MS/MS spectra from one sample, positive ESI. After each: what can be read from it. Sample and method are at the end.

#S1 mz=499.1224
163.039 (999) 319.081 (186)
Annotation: Main product ions: 319.081 C16H15O7+, 163.039 C9H7O3+. Isochlorogenic acid A, O=C(C=Cc1ccc(O)c(O)c1)OC1CC(O)(C(=O)O)CC(OC(=O)C=Cc2ccc(O)c(O)c2)C1O or a close isomer (C25H24O12, [M+H-H2O]+). It comes off at 5.0 min.
Ranked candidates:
  Isochlorogenic acid A, O=C(C=Cc1ccc(O)c(O)c1)OC1CC(O)(C(=O)O)CC(OC(=O)C=Cc2ccc(O)c(O)c2)C1O as [M+H-H2O]+ 0.40
  3,4-di-O-caffeoylquinic acid, O=C(C=Cc1ccc(O)c(O)c1)OC1CC(O)(C(=O)O)CC(O)C1OC(=O)C=Cc1ccc(O)c(O)c1 as [M+H-H2O]+ 0.06
  Cynarin, O=C(C=Cc1ccc(O)c(O)c1)OC1CC(OC(=O)C=Cc2ccc(O)c(O)c2)(C(=O)O)CC(O)C1O as [M+H-H2O]+ 0.06
  3,4-Dicaffeoyl-1,5-quinolactone, O=C(C=Cc1ccc(O)c(O)c1)OC1CC2(O)CC(OC2=O)C1OC(=O)C=Cc1ccc(O)c(O)c1 as [M+H]+ 0.05
  something else 0.43

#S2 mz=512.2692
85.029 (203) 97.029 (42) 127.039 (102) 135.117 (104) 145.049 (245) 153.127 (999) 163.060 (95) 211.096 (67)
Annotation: Peaks explained: 163.060 C6H11O5+, 153.127 C10H17O+, 145.049 C6H9O4+, 135.117 C10H15+, 127.039 C6H7O3+, 85.029 C4H5O2+. Likely formula C22H38O12 ([M+NH4]+, ion C22H42NO12+). It comes off at 4.3 min.

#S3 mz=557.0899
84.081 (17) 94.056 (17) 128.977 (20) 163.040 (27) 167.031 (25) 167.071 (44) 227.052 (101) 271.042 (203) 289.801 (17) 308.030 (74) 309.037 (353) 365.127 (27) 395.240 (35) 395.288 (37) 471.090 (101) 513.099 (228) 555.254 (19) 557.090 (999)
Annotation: Assigned ions: 513.099 C23H22NaO12+, 309.037 C15H10NaO6+. Likely formula C24H22O14 ([M+Na]+, ion C24H22NaO14+). It comes off at 5.0 min.
Ranked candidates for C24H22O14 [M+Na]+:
  UNII-Y21Y84KXUM, O=C(O)CC(=O)OCC1OC(Oc2c(-c3ccc(O)cc3)oc3cc(O)cc(O)c3c2=O)C(O)C(O)C1O 0.49
  O=C(O)CC(=O)OC1C(O)C(CO)OC(Oc2c(-c3ccc(O)cc3)oc3cc(O)cc(O)c3c2=O)C1O 0.13
  O=C(O)CC(=O)OC1C(CO)OC(Oc2c(-c3ccc(O)cc3)oc3cc(O)cc(O)c3c2=O)C(O)C1O 0.11
  something else 0.27

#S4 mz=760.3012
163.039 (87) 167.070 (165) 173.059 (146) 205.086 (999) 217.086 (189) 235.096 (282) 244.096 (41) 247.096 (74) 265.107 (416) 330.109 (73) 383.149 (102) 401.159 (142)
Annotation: [M+NH4]+ of Eleutheroside E (C34H46O18); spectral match. COc1cc(C2OCC3C(c4cc(OC)c(OC5OC(CO)C(O)C(O)C5O)c(OC)c4)OCC23)cc(OC)c1OC1OC(CO)C(O)C(O)C1O Isomers are not excluded. It comes off at 4.0 min.

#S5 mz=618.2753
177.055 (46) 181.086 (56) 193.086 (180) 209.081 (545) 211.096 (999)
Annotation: Fragment formulas: 211.096 C11H15O4+, 209.081 C11H13O4+, 193.086 C11H13O3+, 181.086 C10H13O3+. Likely formula C28H40O14 ([M+NH4]+, ion C28H44NO14+). It comes off at 4.2 min.
Ranked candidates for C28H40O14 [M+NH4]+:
  COc1cc(C(OC2OC(CO)C(O)C(O)C2O)C(CO)Oc2c(OC)cc(CCCO)cc2OC)cc(OC)c1O (in silico) 0.06
  COc1cc(CCCO)cc(OC)c1OC(CO)C(O)c1cc(OC)c(OC2OC(CO)C(O)C(O)C2O)c(OC)c1 (in silico) 0.04
  COc1cc(C(O)C(COC2OC(CO)C(O)C(O)C2O)Oc2c(OC)cc(CCCO)cc2OC)cc(OC)c1O (in silico) 0.03
  something else 0.87

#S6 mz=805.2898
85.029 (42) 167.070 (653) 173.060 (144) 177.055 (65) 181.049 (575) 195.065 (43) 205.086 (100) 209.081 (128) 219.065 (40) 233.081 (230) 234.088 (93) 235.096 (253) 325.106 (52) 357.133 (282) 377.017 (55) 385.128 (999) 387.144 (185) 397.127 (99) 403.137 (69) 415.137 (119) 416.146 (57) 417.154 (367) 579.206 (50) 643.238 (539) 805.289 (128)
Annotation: Fragment formulas: 643.238 C33H39O13+, 385.128 C21H21O7+, 181.049 C9H9O4+, 167.070 C9H11O3+. Ion formula C39H49O18+; adduct and structure open. It comes off at 4.5 min.

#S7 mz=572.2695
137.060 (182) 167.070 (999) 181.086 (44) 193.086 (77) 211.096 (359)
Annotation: Likely formula C27H38O12 ([M+NH4]+, ion C27H42NO12+). Class: Lignan glycosides. It comes off at 4.6 min.

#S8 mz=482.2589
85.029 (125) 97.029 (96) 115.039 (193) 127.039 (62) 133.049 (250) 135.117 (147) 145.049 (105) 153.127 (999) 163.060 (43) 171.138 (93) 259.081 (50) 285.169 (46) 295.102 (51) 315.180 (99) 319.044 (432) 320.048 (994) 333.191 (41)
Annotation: Assigned ions: 153.127 C10H17O+, 135.117 C10H15+, 133.049 C5H9O4+, 115.039 C5H7O3+. Likely formula C21H36O11 ([M+NH4]+, ion C21H40NO11+). It comes off at 4.3 min.

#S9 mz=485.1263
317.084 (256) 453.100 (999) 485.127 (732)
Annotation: Fragment formulas: 453.100 C18H22NaO12+, 317.084 C11H18NaO9+. Likely formula C19H26O13 ([M+Na]+, ion C19H26NaO13+). It comes off at 4.0 min.

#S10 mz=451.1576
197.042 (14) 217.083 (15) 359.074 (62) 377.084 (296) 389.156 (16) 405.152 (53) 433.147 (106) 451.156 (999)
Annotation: Main product ions: 433.147 C20H26NaO9+, 405.152 C19H26NaO8+, 377.084 C16H18NaO9+, 217.083 C11H14NaO3+. Likely formula C20H28O10 ([M+Na]+, ion C20H28NaO10+). It comes off at 4.9 min.

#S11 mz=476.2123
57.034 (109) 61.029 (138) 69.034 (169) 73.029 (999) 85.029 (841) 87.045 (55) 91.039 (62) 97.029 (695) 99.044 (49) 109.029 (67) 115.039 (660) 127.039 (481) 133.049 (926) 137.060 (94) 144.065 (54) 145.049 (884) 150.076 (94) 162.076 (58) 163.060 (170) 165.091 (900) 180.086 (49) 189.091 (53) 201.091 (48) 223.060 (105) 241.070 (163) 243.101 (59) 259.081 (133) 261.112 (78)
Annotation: Fragment formulas: 133.049 C5H9O4+, 73.029 C3H5O2+. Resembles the [M+NH4]+ spectrum of Glucopyranoside, 2-phenylethyl 2-O-beta-D-xylopyranosyl- (OCC1OC(OCCc2ccccc2)C(OC2OCC(O)C(O)C2O)C(O)C1O, m/z 434.2021); the precursor differs by +C2H2O. So [M+NH4]+ of C21H30O11. The scaffold is a hypothesis. It comes off at 4.7 min.

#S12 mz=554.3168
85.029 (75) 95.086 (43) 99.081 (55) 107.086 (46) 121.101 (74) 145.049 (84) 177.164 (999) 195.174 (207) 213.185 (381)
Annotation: Fragment formulas: 213.185 C13H25O2+, 195.174 C13H23O+, 177.164 C13H21+, 145.049 C6H9O4+, 121.101 C9H13+, 85.029 C4H5O2+. Likely formula C25H44O12 ([M+NH4]+, ion C25H48NO12+). It comes off at 3.9 min.

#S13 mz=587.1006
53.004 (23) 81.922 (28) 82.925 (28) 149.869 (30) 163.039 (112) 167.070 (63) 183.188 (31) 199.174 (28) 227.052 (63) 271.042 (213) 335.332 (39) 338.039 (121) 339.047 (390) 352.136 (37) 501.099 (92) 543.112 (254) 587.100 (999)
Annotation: Fragment formulas: 543.112 C24H24NaO13+, 339.047 C16H12NaO7+, 271.042 C9H12NaO8+. Likely formula C25H24O15 ([M+Na]+, ion C25H24NaO15+). It comes off at 5.0 min.
Ranked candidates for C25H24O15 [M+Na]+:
  Isorhamnetin 3-(6''-malonylglucoside), COc1cc(-c2oc3cc(O)cc(O)c3c(=O)c2OC2OC(COC(=O)CC(=O)O)C(O)C(O)C2O)ccc1O 0.23
  COc1cc(O)c2c(=O)c(OC3OC(COC(=O)CC(=O)O)C(O)C(O)C3O)c(-c3ccc(O)c(O)c3)oc2c1 (in silico) 0.09
  COc1ccc(-c2oc3cc(O)cc(O)c3c(=O)c2OC2OC(COC(=O)CC(=O)O)C(O)C(O)C2O)cc1O (in silico) 0.03
  something else 0.65

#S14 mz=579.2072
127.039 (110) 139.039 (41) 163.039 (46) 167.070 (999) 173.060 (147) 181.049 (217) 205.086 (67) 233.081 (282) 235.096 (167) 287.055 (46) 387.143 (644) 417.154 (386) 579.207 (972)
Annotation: Fragments: 417.154 C22H25O8+, 387.143 C21H23O7+, 235.096 C13H15O4+, 233.081 C13H13O4+, 181.049 C9H9O4+, 167.070 C9H11O3+. Ion formula C28H35O13+; adduct and structure open. It comes off at 4.1 min.
Ranked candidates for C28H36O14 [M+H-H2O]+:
  COc1cc(C2OCC3(OC4OC(CO)C(O)C(O)C4O)C(c4cc(OC)c(O)c(OC)c4)OCC23)cc(OC)c1O 0.15
  something else 0.85

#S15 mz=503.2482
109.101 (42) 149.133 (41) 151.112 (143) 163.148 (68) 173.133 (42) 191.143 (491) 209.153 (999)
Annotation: Fragments: 209.153 C13H21O2+, 191.143 C13H19O+, 173.133 C13H17+, 163.148 C12H19+, 151.112 C10H15O+, 109.101 C8H13+. Ion formula C24H39O11+; adduct and structure open. It comes off at 4.5 min.

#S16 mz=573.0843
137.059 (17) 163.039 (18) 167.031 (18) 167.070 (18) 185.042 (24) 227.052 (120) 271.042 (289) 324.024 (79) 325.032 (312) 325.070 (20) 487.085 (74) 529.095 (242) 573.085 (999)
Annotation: Fragments: 325.032 C15H10NaO7+, 271.042 C9H12NaO8+. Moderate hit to Quercetin 3-O-malonylglucoside, O=C(O)CC(=O)OCC1OC(Oc2c(-c3ccc(O)c(O)c3)oc3cc(O)cc(O)c3c2=O)C(O)C(O)C1O; C24H22O15 as [M+Na]+. The formula is firmer than the structure. It comes off at 4.7 min.

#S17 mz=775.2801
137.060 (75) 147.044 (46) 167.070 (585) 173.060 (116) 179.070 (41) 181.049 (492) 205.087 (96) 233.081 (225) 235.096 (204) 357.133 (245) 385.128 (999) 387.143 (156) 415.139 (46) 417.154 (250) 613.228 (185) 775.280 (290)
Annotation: Fragment formulas: 385.128 C21H21O7+, 181.049 C9H9O4+, 167.070 C9H11O3+. Ion formula C38H47O17+; adduct and structure open. Class: Lignan glycosides. It comes off at 4.5 min.

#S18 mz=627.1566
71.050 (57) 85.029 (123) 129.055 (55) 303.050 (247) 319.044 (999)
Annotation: Main product ions: 319.044 C15H11O8+, 303.050 C15H11O7+. Ion formula C27H31O17+; adduct and structure open. It comes off at 4.1 min.

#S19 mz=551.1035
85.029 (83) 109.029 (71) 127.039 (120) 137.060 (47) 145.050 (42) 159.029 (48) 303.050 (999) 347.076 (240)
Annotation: Peaks explained: 303.050 C15H11O7+, 127.039 C6H7O3+. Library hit: Quercetin 3-O-malonylglucoside; C24H22O15; [M+H]+; O=C(O)CC(=O)OCC1OC(Oc2c(-c3ccc(O)c(O)c3)oc3cc(O)cc(O)c3c2=O)C(O)C(O)C1O. Regioisomers cannot be ruled out by MS2. It comes off at 5.2 min.

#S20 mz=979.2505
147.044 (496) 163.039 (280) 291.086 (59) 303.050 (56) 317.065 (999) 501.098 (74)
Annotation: No annotation. It comes off at 4.8 min.

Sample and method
Species: Vaccinium angustifolium
Acquired on: Orbitrap Fusion
Material: leaf
Setting: botanical garden, adult live plants
Title: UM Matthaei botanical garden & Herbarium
